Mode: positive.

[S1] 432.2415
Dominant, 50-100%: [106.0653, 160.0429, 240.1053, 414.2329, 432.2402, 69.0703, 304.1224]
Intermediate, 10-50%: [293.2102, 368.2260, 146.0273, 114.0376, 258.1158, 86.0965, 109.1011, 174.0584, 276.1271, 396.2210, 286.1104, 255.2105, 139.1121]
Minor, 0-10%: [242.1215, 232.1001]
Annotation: Likely formula C21H37NO6S ([M+H]+, ion C21H38NO6S+). Retention time: 4.1 min.
Fragment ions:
432.2402 C21H38NO6S+ precursor
414.2329 C21H36NO5S+ loss of H2O
396.2210 C21H34NO4S+ loss of 2 H2O
368.2260 C20H34NO3S+ loss of CH2O2 + H2O
304.1224 C13H22NO5S+
286.1104 C13H20NO4S+
276.1271 C12H22NO4S+
258.1158 C12H20NO3S+
255.2105 C19H27+
242.1215 C12H20NO2S+
240.1053 C12H18NO2S+
232.1001 C10H18NO3S+
174.0584 C7H12NO2S+
160.0429 C6H10NO2S+
146.0273 C5H8NO2S+
139.1121 C9H15O+
114.0376 C5H8NS+
109.1011 C8H13+
106.0653 C7H8N+
86.0965 C5H12N+
69.0703 C5H9+

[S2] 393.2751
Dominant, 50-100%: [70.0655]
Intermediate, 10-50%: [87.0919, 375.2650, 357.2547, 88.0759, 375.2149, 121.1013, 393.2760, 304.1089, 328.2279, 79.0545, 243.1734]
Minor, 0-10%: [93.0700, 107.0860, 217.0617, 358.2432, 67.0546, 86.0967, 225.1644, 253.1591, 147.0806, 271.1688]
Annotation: Likely formula C22H36N2O4 ([M+H]+, ion C22H37N2O4+). Retention time: 4.1 min.
Fragment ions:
393.2760 C22H37N2O4+ precursor
375.2650 C22H35N2O3+ loss of H2O
357.2547 C22H33N2O2+ loss of 2 H2O
328.2279 C21H30NO2+ loss of CH7NO2
147.0806 C10H11O+
121.1013 C9H13+
107.0860 C8H11+
93.0700 C7H9+
88.0759 C4H10NO+
87.0919 C4H11N2+
86.0967 C5H12N+
79.0545 C6H7+
70.0655 C4H8N+
67.0546 C5H7+

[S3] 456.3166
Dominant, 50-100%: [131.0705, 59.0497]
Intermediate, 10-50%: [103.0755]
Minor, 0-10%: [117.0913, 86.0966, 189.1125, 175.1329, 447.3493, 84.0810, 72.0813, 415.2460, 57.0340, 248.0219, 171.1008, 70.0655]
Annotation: Likely formula C21H42O9 ([M+NH4]+, ion C21H46NO9+). Likely class: Organooxygen compounds. Retention time: 4.2 min.
Fragment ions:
131.0705 C6H11O3+
117.0913 C6H13O2+
103.0755 C5H11O2+
59.0497 C3H7O+
Possible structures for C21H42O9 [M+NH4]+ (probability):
CC(O)COC(C)COC(C)COC(C)COC(C)COC(C)COC(C)C(=O)O (in silico) 0.15
CC(O)COC(C)COC(C)COC(C)COC(C)COC(C)COCCC(=O)O 0.05
other 0.80

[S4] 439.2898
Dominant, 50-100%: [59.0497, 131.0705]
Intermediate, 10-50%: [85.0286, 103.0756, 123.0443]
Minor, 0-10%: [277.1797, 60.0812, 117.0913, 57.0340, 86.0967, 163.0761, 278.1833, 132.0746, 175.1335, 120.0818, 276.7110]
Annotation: Likely formula C21H42O9 ([M+H]+, ion C21H43O9+). Likely class: Organooxygen compounds. Retention time: 4.2 min.
Fragment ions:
131.0705 C6H11O3+
123.0443 C7H7O2+
117.0913 C6H13O2+
103.0756 C5H11O2+
85.0286 C4H5O2+
59.0497 C3H7O+
Possible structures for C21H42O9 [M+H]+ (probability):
CC(O)COC(C)COC(C)COC(C)COC(C)COC(C)COC(C)C(=O)O (in silico) 0.17
CC(O)COC(C)COC(C)COC(C)COC(C)COC(C)COCCC(=O)O 0.08
other 0.75

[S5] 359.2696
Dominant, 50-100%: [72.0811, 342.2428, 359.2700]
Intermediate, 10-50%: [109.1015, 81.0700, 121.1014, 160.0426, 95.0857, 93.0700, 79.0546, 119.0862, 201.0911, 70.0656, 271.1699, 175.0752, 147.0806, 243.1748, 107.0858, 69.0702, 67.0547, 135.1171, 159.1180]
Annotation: Ion formula probably C22H35N2O2+. Retention time: 4.2 min.
Fragment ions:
359.2700 C22H35N2O2+ precursor
342.2428 C22H32NO2+ loss of NH3
271.1699 C18H23O2+ loss of C4H12N2
243.1748 C17H23O+
201.0911 C13H13O2+
175.0752 C11H11O2+
159.1180 C12H15+
147.0806 C10H11O+
135.1171 C10H15+
121.1014 C9H13+
119.0862 C9H11+
109.1015 C8H13+
107.0858 C8H11+
95.0857 C7H11+
93.0700 C7H9+
81.0700 C6H9+
79.0546 C6H7+
72.0811 C4H10N+
70.0656 C4H8N+
69.0702 C5H9+
67.0547 C5H7+

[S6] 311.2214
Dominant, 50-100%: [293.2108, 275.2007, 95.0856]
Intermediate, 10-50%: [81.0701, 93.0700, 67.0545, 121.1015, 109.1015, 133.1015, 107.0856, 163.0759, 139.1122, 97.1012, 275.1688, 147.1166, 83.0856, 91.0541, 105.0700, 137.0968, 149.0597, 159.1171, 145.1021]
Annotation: Ion formula C18H31O4+; adduct and structure open. Likely class: Fatty Acyls. Retention time: 4.2 min.
Fragment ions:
293.2108 C18H29O3+ loss of H2O
275.2007 C18H27O2+ loss of 2 H2O
163.0759 C10H11O2+
159.1171 C12H15+
149.0597 C9H9O2+
147.1166 C11H15+
145.1021 C11H13+
139.1122 C9H15O+
137.0968 C9H13O+
133.1015 C10H13+
121.1015 C9H13+
109.1015 C8H13+
107.0856 C8H11+
105.0700 C8H9+
97.1012 C7H13+
95.0856 C7H11+
93.0700 C7H9+
91.0541 C7H7+
83.0856 C6H11+
81.0701 C6H9+
67.0545 C5H7+

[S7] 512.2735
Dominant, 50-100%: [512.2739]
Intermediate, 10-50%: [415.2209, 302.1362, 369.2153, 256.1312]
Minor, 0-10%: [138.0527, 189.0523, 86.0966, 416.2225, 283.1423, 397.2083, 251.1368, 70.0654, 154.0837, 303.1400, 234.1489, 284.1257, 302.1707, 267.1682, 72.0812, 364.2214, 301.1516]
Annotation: Likely formula C26H39N3O6 ([M+Na]+, ion C26H39N3NaO6+). Likely class: Carboxylic acids and derivatives. Retention time: 4.5 min.
Fragment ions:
512.2739 C26H39N3NaO6+ precursor
415.2209 C21H32N2NaO5+ loss of C5H7NO
369.2153 C20H30N2NaO3+
283.1423 C15H20N2NaO2+
256.1312 C14H19NNaO2+
251.1368 C11H20N2NaO3+
234.1489 C14H20NO2+
189.0523 C9H10NaO3+
154.0837 C6H13NNaO2+
138.0527 C5H9NNaO2+
86.0966 C5H12N+
70.0654 C4H8N+

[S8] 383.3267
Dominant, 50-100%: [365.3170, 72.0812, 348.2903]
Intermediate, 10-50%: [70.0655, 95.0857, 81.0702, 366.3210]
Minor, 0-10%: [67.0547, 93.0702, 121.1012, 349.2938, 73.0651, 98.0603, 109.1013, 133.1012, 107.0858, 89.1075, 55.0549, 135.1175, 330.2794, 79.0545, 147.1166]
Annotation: Likely formula C22H42N2O3 ([M+H]+, ion C22H43N2O3+). Retention time: 4.5 min.
Fragment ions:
365.3170 C22H41N2O2+ loss of H2O
348.2903 C22H38NO2+ loss of H2O + NH3
135.1175 C10H15+
133.1012 C10H13+
121.1012 C9H13+
109.1013 C8H13+
107.0858 C8H11+
98.0603 C5H8NO+
95.0857 C7H11+
93.0702 C7H9+
89.1075 C4H13N2+
81.0702 C6H9+
73.0651 C4H9O+
72.0812 C4H10N+
70.0655 C4H8N+
67.0547 C5H7+
55.0549 C4H7+

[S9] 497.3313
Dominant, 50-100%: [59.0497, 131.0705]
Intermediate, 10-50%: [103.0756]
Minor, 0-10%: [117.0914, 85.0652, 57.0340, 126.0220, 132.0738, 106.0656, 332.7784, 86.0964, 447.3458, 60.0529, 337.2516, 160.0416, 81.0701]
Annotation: Ion formula C24H49O10+; adduct and structure open. Retention time: 4.6 min.
Fragment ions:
131.0705 C6H11O3+
117.0914 C6H13O2+
103.0756 C5H11O2+
59.0497 C3H7O+

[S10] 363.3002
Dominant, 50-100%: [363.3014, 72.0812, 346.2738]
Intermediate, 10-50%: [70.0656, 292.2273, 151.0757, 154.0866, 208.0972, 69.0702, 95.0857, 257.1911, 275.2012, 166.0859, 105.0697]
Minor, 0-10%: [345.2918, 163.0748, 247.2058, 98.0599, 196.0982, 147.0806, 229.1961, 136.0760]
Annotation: Ion formula C22H39N2O2+; adduct and structure open. Retention time: 4.8 min.
Fragment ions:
363.3014 C22H39N2O2+ precursor
346.2738 C22H36NO2+ loss of NH3
345.2918 C22H37N2O+ loss of H2O
292.2273 C18H30NO2+ loss of C4H9N
275.2012 C18H27O2+ loss of C4H12N2
247.2058 C17H27O+
229.1961 C17H25+
166.0859 C9H12NO2+
163.0748 C10H11O2+
154.0866 C8H12NO2+
151.0757 C9H11O2+
147.0806 C10H11O+
136.0760 C8H10NO+
105.0697 C8H9+
98.0599 C5H8NO+
95.0857 C7H11+
72.0812 C4H10N+
70.0656 C4H8N+
69.0702 C5H9+

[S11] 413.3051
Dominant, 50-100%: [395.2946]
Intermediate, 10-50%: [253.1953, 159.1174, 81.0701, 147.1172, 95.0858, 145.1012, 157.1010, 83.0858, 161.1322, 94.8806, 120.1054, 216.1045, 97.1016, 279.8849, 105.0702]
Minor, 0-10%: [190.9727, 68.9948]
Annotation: Ion formula C27H41O3+; adduct and structure open. Likely class: Steroids and steroid derivatives. Retention time: 5.0 min.
Fragment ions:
395.2946 C27H39O2+ loss of H2O
253.1953 C19H25+
161.1322 C12H17+
159.1174 C12H15+
157.1010 C12H13+
147.1172 C11H15+
145.1012 C11H13+
105.0702 C8H9+
97.1016 C7H13+
95.0858 C7H11+
83.0858 C6H11+
81.0701 C6H9+

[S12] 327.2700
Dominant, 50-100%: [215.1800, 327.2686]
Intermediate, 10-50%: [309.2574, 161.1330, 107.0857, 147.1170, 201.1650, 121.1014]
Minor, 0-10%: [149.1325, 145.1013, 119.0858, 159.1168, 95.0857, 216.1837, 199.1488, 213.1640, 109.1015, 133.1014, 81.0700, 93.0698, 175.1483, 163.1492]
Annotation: Ion formula C23H35O+; adduct and structure open. Likely class: Steroids and steroid derivatives. Retention time: 5.1 min.
Fragment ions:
327.2686 C23H35O+ precursor
309.2574 C23H33+ loss of H2O
215.1800 C16H23+
213.1640 C16H21+
201.1650 C15H21+
199.1488 C15H19+
175.1483 C13H19+
161.1330 C12H17+
159.1168 C12H15+
149.1325 C11H17+
147.1170 C11H15+
145.1013 C11H13+
133.1014 C10H13+
121.1014 C9H13+
119.0858 C9H11+
109.1015 C8H13+
107.0857 C8H11+
95.0857 C7H11+
93.0698 C7H9+
81.0700 C6H9+
Possible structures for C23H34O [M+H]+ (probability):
C=C1C=CCC23CCC4C(CCC5CC(O)CCC54C)C2CCC13 0.07
C#CC(C)C1CCC2C3CC=C4CC(O)CCC4(C)C3CCC12C 0.06
CC1CC(O)CC2CCC3=C4CCC5CCCCC5C4=CCC3C12 0.03
other 0.84

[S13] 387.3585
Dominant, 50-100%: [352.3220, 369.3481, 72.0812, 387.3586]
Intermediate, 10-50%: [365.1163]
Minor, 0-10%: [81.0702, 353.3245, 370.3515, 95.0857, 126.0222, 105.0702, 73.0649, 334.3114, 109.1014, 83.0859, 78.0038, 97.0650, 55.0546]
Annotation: Likely formula C22H46N2O3 ([M+H]+, ion C22H47N2O3+). Retention time: 5.1 min.
Fragment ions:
387.3586 C22H47N2O3+ precursor
369.3481 C22H45N2O2+ loss of H2O
352.3220 C22H42NO2+ loss of H2O + NH3
105.0702 C8H9+
95.0857 C7H11+
81.0702 C6H9+
72.0812 C4H10N+
Possible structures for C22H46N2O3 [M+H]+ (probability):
CCCCCCCCC(O)C(O)CCCCCCCC(=O)NCCCCN (in silico) 0.11
other 0.89

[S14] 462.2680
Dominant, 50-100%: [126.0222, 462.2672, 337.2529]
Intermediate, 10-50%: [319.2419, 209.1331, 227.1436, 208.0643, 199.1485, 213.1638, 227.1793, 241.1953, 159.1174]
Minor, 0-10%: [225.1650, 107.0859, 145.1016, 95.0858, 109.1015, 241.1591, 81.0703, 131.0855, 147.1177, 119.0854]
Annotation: Ion formula probably C26H40NO4S+. Retention time: 5.2 min.
Fragment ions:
462.2672 C26H40NO4S+ precursor
337.2529 C24H33O+
319.2419 C24H31+
241.1953 C18H25+
241.1591 C17H21O+
227.1793 C17H23+
227.1436 C16H19O+
225.1650 C17H21+
213.1638 C16H21+
209.1331 C16H17+
208.0643 C7H14NO4S+
199.1485 C15H19+
159.1174 C12H15+
147.1177 C11H15+
145.1016 C11H13+
131.0855 C10H11+
126.0222 C2H8NO3S+
119.0854 C9H11+
109.1015 C8H13+
107.0859 C8H11+
95.0858 C7H11+
81.0703 C6H9+

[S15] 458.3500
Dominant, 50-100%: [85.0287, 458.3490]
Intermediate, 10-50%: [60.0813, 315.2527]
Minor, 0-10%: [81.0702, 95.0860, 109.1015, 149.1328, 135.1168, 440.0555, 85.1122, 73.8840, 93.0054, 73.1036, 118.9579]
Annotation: [M+H]+ of CAR 18:1;O2, C25H47NO6 (rule-based lipid annotation). Retention time: 5.4 min.
Fragment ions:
458.3490 C25H48NO6+ precursor
315.2527 C18H35O4+
109.1015 C8H13+
95.0860 C7H11+
85.0287 C4H5O2+
81.0702 C6H9+
60.0813 C3H10N+

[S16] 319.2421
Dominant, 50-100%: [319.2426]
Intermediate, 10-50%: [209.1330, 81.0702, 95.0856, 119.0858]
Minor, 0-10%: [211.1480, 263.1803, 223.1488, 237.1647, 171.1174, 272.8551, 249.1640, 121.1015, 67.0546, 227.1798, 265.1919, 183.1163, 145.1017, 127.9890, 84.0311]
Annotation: Ion formula probably C24H31+. Retention time: 5.4 min.
Fragment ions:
319.2426 C24H31+ precursor
263.1803 C20H23+ loss of C4H8
249.1640 C19H21+ loss of C5H10
237.1647 C18H21+ loss of C6H10
227.1798 C17H23+ loss of C7H8
223.1488 C17H19+ loss of C7H12
211.1480 C16H19+
209.1330 C16H17+
183.1163 C14H15+
171.1174 C13H15+
145.1017 C11H13+
121.1015 C9H13+
119.0858 C9H11+
95.0856 C7H11+
81.0702 C6H9+
67.0546 C5H7+

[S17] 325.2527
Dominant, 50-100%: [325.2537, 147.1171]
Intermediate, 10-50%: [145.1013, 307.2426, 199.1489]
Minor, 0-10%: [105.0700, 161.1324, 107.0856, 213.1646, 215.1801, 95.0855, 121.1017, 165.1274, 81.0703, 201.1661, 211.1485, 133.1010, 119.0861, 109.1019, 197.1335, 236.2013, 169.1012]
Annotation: Ion formula C23H33O+; adduct and structure open. Retention time: 5.4 min.
Fragment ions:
325.2537 C23H33O+ precursor
307.2426 C23H31+ loss of H2O
215.1801 C16H23+
213.1646 C16H21+
211.1485 C16H19+
199.1489 C15H19+
197.1335 C15H17+
169.1012 C13H13+
165.1274 C11H17O+
161.1324 C12H17+
147.1171 C11H15+
145.1013 C11H13+
133.1010 C10H13+
121.1017 C9H13+
119.0861 C9H11+
109.1019 C8H13+
107.0856 C8H11+
105.0700 C8H9+
95.0855 C7H11+
81.0703 C6H9+

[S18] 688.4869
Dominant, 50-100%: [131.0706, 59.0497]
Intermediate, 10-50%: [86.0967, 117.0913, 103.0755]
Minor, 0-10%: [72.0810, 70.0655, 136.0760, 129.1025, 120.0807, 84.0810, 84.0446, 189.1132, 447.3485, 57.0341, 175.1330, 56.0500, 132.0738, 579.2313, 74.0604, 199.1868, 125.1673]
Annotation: Likely formula C33H66O13 ([M+NH4]+, ion C33H70NO13+). Likely class: Organooxygen compounds. Retention time: 5.6 min.
Fragment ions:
131.0706 C6H11O3+
117.0913 C6H13O2+
103.0755 C5H11O2+
59.0497 C3H7O+
Possible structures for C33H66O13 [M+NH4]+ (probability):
CC(O)COC(C)COC(C)COC(C)COC(C)COC(C)COC(C)COC(C)COC(C)COC(C)COC(C)C(=O)O (in silico) 0.10
CC(O)COC(C)COC(C)COC(C)COC(C)COC(C)COC(C)COC(C)COC(C)COC(C)COCCC(=O)O 0.08
other 0.82

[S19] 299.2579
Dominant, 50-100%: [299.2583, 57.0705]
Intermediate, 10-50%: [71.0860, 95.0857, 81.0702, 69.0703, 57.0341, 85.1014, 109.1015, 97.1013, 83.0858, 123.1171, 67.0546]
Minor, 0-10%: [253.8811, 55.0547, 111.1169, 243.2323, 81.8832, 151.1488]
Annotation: Ion formula C18H35O3+; adduct and structure open. Likely class: Glycerolipids. Retention time: 5.6 min.
Fragment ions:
299.2583 C18H35O3+ precursor
243.2323 C15H31O2+ loss of C3H4O
151.1488 C11H19+
123.1171 C9H15+
111.1169 C8H15+
109.1015 C8H13+
97.1013 C7H13+
95.0857 C7H11+
85.1014 C6H13+
83.0858 C6H11+
81.0702 C6H9+
71.0860 C5H11+
69.0703 C5H9+
67.0546 C5H7+
57.0705 C4H9+
57.0341 C3H5O+
55.0547 C4H7+

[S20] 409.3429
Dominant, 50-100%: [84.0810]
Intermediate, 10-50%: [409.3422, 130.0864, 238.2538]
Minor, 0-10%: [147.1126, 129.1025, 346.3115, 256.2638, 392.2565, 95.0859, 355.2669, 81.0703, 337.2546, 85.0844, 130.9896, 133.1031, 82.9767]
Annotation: Likely formula C24H44N2O3 ([M+H]+, ion C24H45N2O3+). Likely class: Carboxylic acids and derivatives. Retention time: 5.8 min.
Fragment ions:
409.3422 C24H45N2O3+ precursor
346.3115 C23H40NO+ loss of CH5NO2
256.2638 C16H34NO+
238.2538 C16H32N+
147.1126 C6H15N2O2+
130.0864 C6H12NO2+
129.1025 C6H13N2O+
84.0810 C5H10N+

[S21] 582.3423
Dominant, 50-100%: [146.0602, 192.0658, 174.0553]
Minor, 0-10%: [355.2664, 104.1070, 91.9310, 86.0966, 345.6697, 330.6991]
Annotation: Likely formula C34H47NO7 ([M+H]+, ion C34H48NO7+). Likely class: Steroids and steroid derivatives. Retention time: 5.9 min.
Fragment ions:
192.0658 C10H10NO3+
174.0553 C10H8NO2+
146.0602 C9H8NO+
104.1070 C5H14NO+
86.0966 C5H12N+
Possible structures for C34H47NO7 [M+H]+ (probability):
CC(CCC(=O)O)C1CCC2C3C(O)CC4CC(OC(=O)CC5C(=O)Nc6ccccc65)CCC4(C)C3CC(O)C12C (in silico) 0.17
other 0.83

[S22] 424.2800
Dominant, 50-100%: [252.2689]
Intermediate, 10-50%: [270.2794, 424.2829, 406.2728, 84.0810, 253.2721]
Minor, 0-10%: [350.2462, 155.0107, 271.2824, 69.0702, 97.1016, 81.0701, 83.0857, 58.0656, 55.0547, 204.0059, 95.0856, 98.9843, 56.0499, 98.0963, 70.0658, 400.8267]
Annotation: Likely formula C20H42NO6P ([M+H]+, ion C20H43NO6P+). Likely class: Glycerophospholipids. Retention time: 6.0 min.
Fragment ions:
424.2829 C20H43NO6P+ precursor
406.2728 C20H41NO5P+ loss of H2O
350.2462 C17H37NO4P+ loss of C3H6O2
270.2794 C17H36NO+
252.2689 C17H34N+
155.0107 C3H8O5P+
84.0810 C5H10N+
69.0702 C5H9+

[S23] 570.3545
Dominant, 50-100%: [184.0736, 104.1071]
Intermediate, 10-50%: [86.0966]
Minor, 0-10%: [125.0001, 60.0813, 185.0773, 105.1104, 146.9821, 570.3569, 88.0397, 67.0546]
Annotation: Ion formula C30H53NO7P+; adduct and structure open. Likely class: Glycerophospholipids. Retention time: 6.1 min.
Fragment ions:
570.3569 C30H53NO7P+ precursor
184.0736 C5H15NO4P+
125.0001 C2H6O4P+
104.1071 C5H14NO+
86.0966 C5H12N+
60.0813 C3H10N+

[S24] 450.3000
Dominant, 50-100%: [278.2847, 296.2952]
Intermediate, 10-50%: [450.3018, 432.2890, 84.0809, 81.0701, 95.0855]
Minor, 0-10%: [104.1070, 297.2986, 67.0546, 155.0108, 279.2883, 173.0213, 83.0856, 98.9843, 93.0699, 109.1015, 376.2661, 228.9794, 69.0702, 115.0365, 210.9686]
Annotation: Ion formula C22H45NO6P+; adduct and structure open. Likely class: Glycerophospholipids. Retention time: 6.2 min.
Fragment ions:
450.3018 C22H45NO6P+ precursor
432.2890 C22H43NO5P+ loss of H2O
296.2952 C19H38NO+
278.2847 C19H36N+
173.0213 C3H10O6P+
155.0108 C3H8O5P+
109.1015 C8H13+
104.1070 C5H14NO+
98.9843 H4O4P+
95.0855 C7H11+
93.0699 C7H9+
84.0809 C5H10N+
83.0856 C6H11+
81.0701 C6H9+
67.0546 C5H7+

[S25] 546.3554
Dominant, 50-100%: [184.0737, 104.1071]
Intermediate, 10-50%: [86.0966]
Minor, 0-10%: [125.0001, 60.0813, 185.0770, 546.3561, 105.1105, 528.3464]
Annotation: lysophosphatidylcholine; LPC 20:3; C28H52NO7P; [M+H]+. Retention time: 6.2 min.
Fragment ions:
546.3561 C28H53NO7P+ precursor
184.0737 C5H15NO4P+
125.0001 C2H6O4P+
104.1071 C5H14NO+
86.0966 C5H12N+
60.0813 C3H10N+

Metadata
Source: Mus musculus
MS platform: Q Exactive
Material: caecum
Method: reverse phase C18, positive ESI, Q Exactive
Extract: methanol-water (1:1)
Title: ABX 3D Mouse Plates 1-16
